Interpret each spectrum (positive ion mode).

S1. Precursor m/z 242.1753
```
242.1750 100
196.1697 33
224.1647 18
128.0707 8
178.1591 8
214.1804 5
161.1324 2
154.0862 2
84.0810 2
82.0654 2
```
Likely formula C13H23NO3 ([M+H]+, ion C13H24NO3+). Elutes at 4.9 min.
Peak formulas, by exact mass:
- 242.1750 = precursor
- 224.1647 = C13H22NO2+ (H2O lost)
- 214.1804 = C12H24NO2+ (CO lost)
- 196.1697 = C12H22NO+ (CH2O2 lost)
- 178.1591 = C12H20N+ (CH2O2 + H2O lost)
- 161.1324 = C12H17+ (CH7NO3 lost)
- 154.0862 = C8H12NO2+ (C5H12O lost)
- 128.0707 = C6H10NO2+
- 84.0810 = C5H10N+
- 82.0654 = C5H8N+

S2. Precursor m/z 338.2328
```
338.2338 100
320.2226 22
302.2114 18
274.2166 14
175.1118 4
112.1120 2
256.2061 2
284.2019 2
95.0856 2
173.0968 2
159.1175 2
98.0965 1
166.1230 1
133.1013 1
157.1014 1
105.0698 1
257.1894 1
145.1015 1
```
Likely formula C19H31NO4 ([M+H]+, ion C19H32NO4+). Elutes at 4.9 min.
Peak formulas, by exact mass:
- 338.2338 = precursor
- 320.2226 = C19H30NO3+ (H2O lost)
- 302.2114 = C19H28NO2+ (2 H2O lost)
- 284.2019 = C19H26NO+ (3 H2O lost)
- 274.2166 = C18H28NO+ (CH2O2 + H2O lost)
- 257.1894 = C18H25O+ (CH7NO3 lost)
- 256.2061 = C18H26N+ (CH6O4 lost)
- 175.1118 = C12H15O+
- 173.0968 = C12H13O+
- 166.1230 = C10H16NO+
- 159.1175 = C12H15+
- 157.1014 = C12H13+
- 145.1015 = C11H13+
- 133.1013 = C10H13+
- 112.1120 = C7H14N+
- 105.0698 = C8H9+
- 98.0965 = C6H12N+
- 95.0856 = C7H11+

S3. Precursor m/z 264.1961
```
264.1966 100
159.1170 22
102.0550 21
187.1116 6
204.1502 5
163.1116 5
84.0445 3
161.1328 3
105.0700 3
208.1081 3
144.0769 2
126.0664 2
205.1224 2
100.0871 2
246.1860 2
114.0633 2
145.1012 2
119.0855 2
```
Composition C16H26NO2+; not identified further. Elutes at 5.1 min.
Peak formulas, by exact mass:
- 264.1966 = precursor
- 246.1860 = C16H24NO+ (H2O lost)
- 205.1224 = C13H17O2+ (C3H9N lost)
- 204.1502 = C14H20O+•
- 187.1116 = C13H15O+ (C3H11NO lost)
- 163.1116 = C11H15O+
- 161.1328 = C12H17+
- 159.1170 = C12H15+
- 145.1012 = C11H13+
- 119.0855 = C9H11+
- 105.0700 = C8H9+
- 102.0550 = C4H8NO2+
- 84.0445 = C4H6NO+

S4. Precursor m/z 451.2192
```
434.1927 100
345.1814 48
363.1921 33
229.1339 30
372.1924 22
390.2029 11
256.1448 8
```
Ion formula probably C21H31N4O7+. Elutes at 5.1 min.
Peak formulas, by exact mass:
- 434.1927 = C21H28N3O7+ (NH3 lost)
- 390.2029 = C20H28N3O5+ (CH3NO2 lost)
- 372.1924 = C20H26N3O4+ (CH5NO3 lost)
- 363.1921 = C19H27N2O5+ (C2H4N2O2 lost)
- 345.1814 = C19H25N2O4+
- 256.1448 = C15H18N3O+
- 229.1339 = C14H17N2O+

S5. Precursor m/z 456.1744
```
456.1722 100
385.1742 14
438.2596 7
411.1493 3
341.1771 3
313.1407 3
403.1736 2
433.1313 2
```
Unknown. Elutes at 5.1 min.

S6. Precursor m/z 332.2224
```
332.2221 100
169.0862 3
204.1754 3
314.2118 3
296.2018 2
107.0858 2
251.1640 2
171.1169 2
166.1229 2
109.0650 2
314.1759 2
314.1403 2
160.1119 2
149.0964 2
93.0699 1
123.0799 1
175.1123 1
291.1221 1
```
Composition C20H30NO3+; not identified further. Elutes at 5.1 min.
Peak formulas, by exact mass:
- 332.2221 = precursor
- 314.2118 = C20H28NO2+ (H2O lost)
- 296.2018 = C20H26NO+ (2 H2O lost)
- 251.1640 = C15H23O3+ (C5H7N lost)
- 204.1754 = C14H22N+
- 175.1123 = C12H15O+
- 171.1169 = C13H15+
- 169.0862 = C9H13O3+
- 166.1229 = C10H16NO+
- 160.1119 = C11H14N+
- 149.0964 = C10H13O+
- 123.0799 = C8H11O+
- 109.0650 = C7H9O+
- 107.0858 = C8H11+
- 93.0699 = C7H9+

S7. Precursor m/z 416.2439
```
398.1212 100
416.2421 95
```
Not annotated. Elutes at 5.2 min.

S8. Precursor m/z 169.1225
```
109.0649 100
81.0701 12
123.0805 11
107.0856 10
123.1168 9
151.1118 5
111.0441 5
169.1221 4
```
Composition C10H17O2+; not identified further. Elutes at 5.2 min.
Peak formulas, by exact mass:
- 169.1221 = precursor
- 151.1118 = C10H15O+ (H2O lost)
- 123.1168 = C9H15+ (CH2O2 lost)
- 123.0805 = C8H11O+ (C2H6O lost)
- 111.0441 = C6H7O2+ (C4H10 lost)
- 109.0649 = C7H9O+ (C3H8O lost)
- 107.0856 = C8H11+ (C2H6O2 lost)
- 81.0701 = C6H9+ (C4H8O2 lost)

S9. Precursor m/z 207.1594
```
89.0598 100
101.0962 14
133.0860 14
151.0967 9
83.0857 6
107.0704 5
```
[M+H]+ of C10H22O4: Triethylene glycol monobutyl ether, CCCCOCCOCCOCCO. Class: Organooxygen compounds. Elutes at 5.3 min.
Peak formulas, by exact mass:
- 151.0967 = C6H15O4+ (C4H8 lost)
- 133.0860 = C6H13O3+ (C4H10O lost)
- 107.0704 = C4H11O3+
- 101.0962 = C6H13O+
- 89.0598 = C4H9O2+
- 83.0857 = C6H11+
Possible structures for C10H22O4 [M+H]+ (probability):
- Triethylene glycol monobutyl ether, CCCCOCCOCCOCCO: 0.98
- other: 0.02

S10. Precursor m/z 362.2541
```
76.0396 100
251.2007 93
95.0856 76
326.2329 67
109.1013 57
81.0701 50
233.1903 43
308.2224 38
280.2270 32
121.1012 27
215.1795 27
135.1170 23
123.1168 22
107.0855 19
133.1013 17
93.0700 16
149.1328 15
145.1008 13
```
Likely formula C18H35NO6 ([M+H]+, ion C18H36NO6+). Elutes at 5.5 min.
Peak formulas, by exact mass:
- 326.2329 = C18H32NO4+ (2 H2O lost)
- 308.2224 = C18H30NO3+ (3 H2O lost)
- 280.2270 = C17H30NO2+ (CH6O4 lost)
- 251.2007 = C16H27O2+
- 233.1903 = C16H25O+
- 215.1795 = C16H23+
- 149.1328 = C11H17+
- 145.1008 = C11H13+
- 135.1170 = C10H15+
- 133.1013 = C10H13+
- 123.1168 = C9H15+
- 121.1012 = C9H13+
- 109.1013 = C8H13+
- 107.0855 = C8H11+
- 95.0856 = C7H11+
- 93.0700 = C7H9+
- 81.0701 = C6H9+
- 76.0396 = C2H6NO2+
Possible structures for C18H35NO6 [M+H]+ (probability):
- O=C(O)CNC(=O)CCCCCCCC(O)C(O)CCCCCCO (in silico): 0.16
- other: 0.84

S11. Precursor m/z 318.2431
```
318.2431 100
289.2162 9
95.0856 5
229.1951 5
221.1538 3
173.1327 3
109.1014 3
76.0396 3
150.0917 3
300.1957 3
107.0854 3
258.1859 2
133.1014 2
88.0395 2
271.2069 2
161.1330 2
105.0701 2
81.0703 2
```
Composition C20H32NO2+; not identified further. Elutes at 5.5 min.
Peak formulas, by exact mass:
- 318.2431 = precursor
- 289.2162 = C19H29O2+ (CH3N lost)
- 271.2069 = C19H27O+ (CH5NO lost)
- 258.1859 = C17H24NO+ (C3H8O lost)
- 229.1951 = C17H25+ (C3H7NO2 lost)
- 221.1538 = C14H21O2+ (C6H11N lost)
- 173.1327 = C13H17+
- 161.1330 = C12H17+
- 150.0917 = C9H12NO+
- 133.1014 = C10H13+
- 109.1014 = C8H13+
- 107.0854 = C8H11+
- 105.0701 = C8H9+
- 95.0856 = C7H11+
- 88.0395 = C3H6NO2+
- 81.0703 = C6H9+
- 76.0396 = C2H6NO2+

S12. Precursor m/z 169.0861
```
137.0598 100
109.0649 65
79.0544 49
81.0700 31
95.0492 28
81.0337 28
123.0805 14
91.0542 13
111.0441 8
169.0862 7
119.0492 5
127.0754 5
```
Composition C9H13O3+; not identified further. Elutes at 5.7 min.
Peak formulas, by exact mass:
- 169.0862 = precursor
- 137.0598 = C8H9O2+ (CH4O lost)
- 127.0754 = C7H11O2+ (C2H2O lost)
- 123.0805 = C8H11O+ (CH2O2 lost)
- 119.0492 = C8H7O+ (CH6O2 lost)
- 111.0441 = C6H7O2+ (C3H6O lost)
- 109.0649 = C7H9O+ (C2H4O2 lost)
- 95.0492 = C6H7O+ (C3H6O2 lost)
- 91.0542 = C7H7+ (C2H6O3 lost)
- 81.0700 = C6H9+ (C3H4O3 lost)
- 81.0337 = C5H5O+ (C4H8O2 lost)
- 79.0544 = C6H7+ (C3H6O3 lost)

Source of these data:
Source given for the study: environmental samples
MS platform: Q Exactive
Extract: solid phase extraction (PPL), methanol
Method: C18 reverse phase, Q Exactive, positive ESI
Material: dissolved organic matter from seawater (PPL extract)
Project: Lab ETNP 2017 and 2018
Repository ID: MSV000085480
